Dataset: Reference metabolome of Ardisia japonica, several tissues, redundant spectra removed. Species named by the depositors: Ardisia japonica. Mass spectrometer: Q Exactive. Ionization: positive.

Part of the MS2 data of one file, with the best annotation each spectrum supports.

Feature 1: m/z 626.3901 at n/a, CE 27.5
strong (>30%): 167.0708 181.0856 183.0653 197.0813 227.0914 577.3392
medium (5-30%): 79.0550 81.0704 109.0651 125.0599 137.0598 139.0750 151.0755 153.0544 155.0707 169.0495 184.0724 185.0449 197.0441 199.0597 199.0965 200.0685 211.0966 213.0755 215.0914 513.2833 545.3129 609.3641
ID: Tentative composition C33H56NO10+.
Fragment ions: 79.0550 = C6H7+; 81.0704 = C6H9+; 109.0651 = C7H9O+; 125.0599 = C7H9O2+; 137.0598 = C8H9O2+; 139.0750 = C8H11O2+; 151.0755 = C9H11O2+; 153.0544 = C8H9O3+; 155.0707 = C8H11O3+; 167.0708 = C9H11O3+; 169.0495 = C8H9O4+; 181.0856 = C10H13O3+; 183.0653 = C9H11O4+; 184.0724 = C9H12O4+•; 185.0449 = C8H9O5+; 197.0441 = C9H9O5+; 197.0813 = C10H13O4+; 199.0597 = C9H11O5+; 199.0965 = C10H15O4+; 200.0685 = C9H12O5+•; 211.0966 = C11H15O4+; 213.0755 = C10H13O5+; 215.0914 = C10H15O5+; 227.0914 = C11H15O5+; 513.2833 = C30H41O7+ (loss of C3H15NO3); 545.3129 = C31H45O8+ (loss of C2H11NO2); 577.3392 = C32H49O9+ (loss of CH7NO); 609.3641 = C33H53O10+ (loss of NH3)

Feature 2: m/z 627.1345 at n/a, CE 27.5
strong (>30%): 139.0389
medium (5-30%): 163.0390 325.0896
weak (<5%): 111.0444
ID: The ion is C30H27O15+.
Fragment ions: 111.0444 = C6H7O2+; 139.0389 = C7H7O3+; 163.0390 = C9H7O3+

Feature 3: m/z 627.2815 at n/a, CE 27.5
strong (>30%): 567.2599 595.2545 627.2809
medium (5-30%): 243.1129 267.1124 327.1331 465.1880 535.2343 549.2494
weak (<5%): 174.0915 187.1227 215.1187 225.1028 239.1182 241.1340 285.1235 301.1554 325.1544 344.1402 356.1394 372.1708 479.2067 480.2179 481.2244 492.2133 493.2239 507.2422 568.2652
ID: C35H39N4O7+; most likely C35H38N4O7 as [M+H]+. No structure assigned. Class: Tetrapyrroles and derivatives.
Fragment ions: 174.0915 = C11H12NO+; 187.1227 = C12H15N2+; 215.1187 = C13H15N2O+; 225.1028 = C14H13N2O+; 239.1182 = C15H15N2O+; 241.1340 = C15H17N2O+; 243.1129 = C14H15N2O2+; 267.1124 = C16H15N2O2+; 285.1235 = C16H17N2O3+; 301.1554 = C17H21N2O3+; 325.1544 = C19H21N2O3+; 327.1331 = C18H19N2O4+; 344.1402 = C21H18N3O2+; 356.1394 = C22H18N3O2+; 372.1708 = C23H22N3O2+; 480.2179 = C31H30NO4+ (loss of C4H9N3O3); 481.2244 = C29H29N4O3+ (loss of C6H10O4); 492.2133 = C27H30N3O6+ (loss of C8H9NO); 535.2343 = C32H31N4O4+ (loss of C3H8O3); 549.2494 = C33H33N4O4+ (loss of C2H6O3); 567.2599 = C33H35N4O5+ (loss of C2H4O2); 595.2545 = C34H35N4O6+ (loss of CH4O); 627.2809 = precursor
Candidates for C35H38N4O7 [M+H]+, with the chance of each: C=CC1=C(C)C(=CC2=NC(=C3c4[nH]c(Cc5[nH]c(C=O)c(C)c5CC)c(C)c4C(=O)C3C(=O)OC)C(CCC(=O)O)C2C)NC1=O (0.11); something else (0.89)

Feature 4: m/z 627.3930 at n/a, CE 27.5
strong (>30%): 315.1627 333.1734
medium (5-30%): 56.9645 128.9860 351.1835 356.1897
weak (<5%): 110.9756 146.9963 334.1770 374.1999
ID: No annotation.

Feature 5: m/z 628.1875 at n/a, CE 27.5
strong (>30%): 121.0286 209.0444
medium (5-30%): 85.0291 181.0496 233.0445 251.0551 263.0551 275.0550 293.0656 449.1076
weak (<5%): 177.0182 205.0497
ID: C27H34NO16+; most likely C27H30O16 as [M+NH4]+. No structure assigned.
Fragment ions: 85.0291 = C4H5O2+; 121.0286 = C7H5O2+; 177.0182 = C9H5O4+; 181.0496 = C9H9O4+; 205.0497 = C11H9O4+; 209.0444 = C10H9O5+; 233.0445 = C12H9O5+; 251.0551 = C12H11O6+; 263.0551 = C13H11O6+; 275.0550 = C14H11O6+; 293.0656 = C14H13O7+; 449.1076 = C21H21O11+ (loss of C6H13NO5)

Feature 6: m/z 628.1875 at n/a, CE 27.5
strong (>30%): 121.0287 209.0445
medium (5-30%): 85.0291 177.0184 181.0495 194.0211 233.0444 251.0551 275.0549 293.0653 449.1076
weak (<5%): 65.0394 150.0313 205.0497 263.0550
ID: C27H34NO16+; most likely C27H30O16 as [M+NH4]+. No structure assigned.
Fragment ions: 65.0394 = C5H5+; 85.0291 = C4H5O2+; 121.0287 = C7H5O2+; 177.0184 = C9H5O4+; 181.0495 = C9H9O4+; 205.0497 = C11H9O4+; 209.0445 = C10H9O5+; 233.0444 = C12H9O5+; 251.0551 = C12H11O6+; 263.0550 = C13H11O6+; 275.0549 = C14H11O6+; 293.0653 = C14H13O7+; 449.1076 = C21H21O11+ (loss of C6H13NO5)

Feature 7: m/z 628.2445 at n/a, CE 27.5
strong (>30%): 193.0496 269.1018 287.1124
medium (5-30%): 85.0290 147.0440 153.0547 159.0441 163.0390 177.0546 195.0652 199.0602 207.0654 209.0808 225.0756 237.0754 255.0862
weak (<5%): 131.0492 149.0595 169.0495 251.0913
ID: The ion is C25H42NO17+.
Fragment ions: 85.0290 = C4H5O2+; 131.0492 = C9H7O+; 147.0440 = C9H7O2+; 149.0595 = C9H9O2+; 153.0547 = C8H9O3+; 159.0441 = C10H7O2+; 163.0390 = C9H7O3+; 169.0495 = C8H9O4+; 177.0546 = C10H9O3+; 193.0496 = C10H9O4+; 195.0652 = C10H11O4+; 199.0602 = C9H11O5+; 207.0654 = C11H11O4+; 209.0808 = C11H13O4+; 225.0756 = C11H13O5+; 237.0754 = C12H13O5+; 251.0913 = C13H15O5+; 255.0862 = C12H15O6+; 269.1018 = C13H17O6+; 287.1124 = C13H19O7+

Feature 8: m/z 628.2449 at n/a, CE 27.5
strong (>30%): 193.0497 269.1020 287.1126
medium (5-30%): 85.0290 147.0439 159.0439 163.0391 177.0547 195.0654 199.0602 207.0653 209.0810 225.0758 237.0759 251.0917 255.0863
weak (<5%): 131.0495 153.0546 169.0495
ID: The ion is C25H42NO17+.
Fragment ions: 85.0290 = C4H5O2+; 131.0495 = C9H7O+; 147.0439 = C9H7O2+; 153.0546 = C8H9O3+; 159.0439 = C10H7O2+; 163.0391 = C9H7O3+; 169.0495 = C8H9O4+; 177.0547 = C10H9O3+; 193.0497 = C10H9O4+; 195.0654 = C10H11O4+; 199.0602 = C9H11O5+; 207.0653 = C11H11O4+; 209.0810 = C11H13O4+; 225.0758 = C11H13O5+; 237.0759 = C12H13O5+; 251.0917 = C13H15O5+; 255.0863 = C12H15O6+; 269.1020 = C13H17O6+; 287.1126 = C13H19O7+
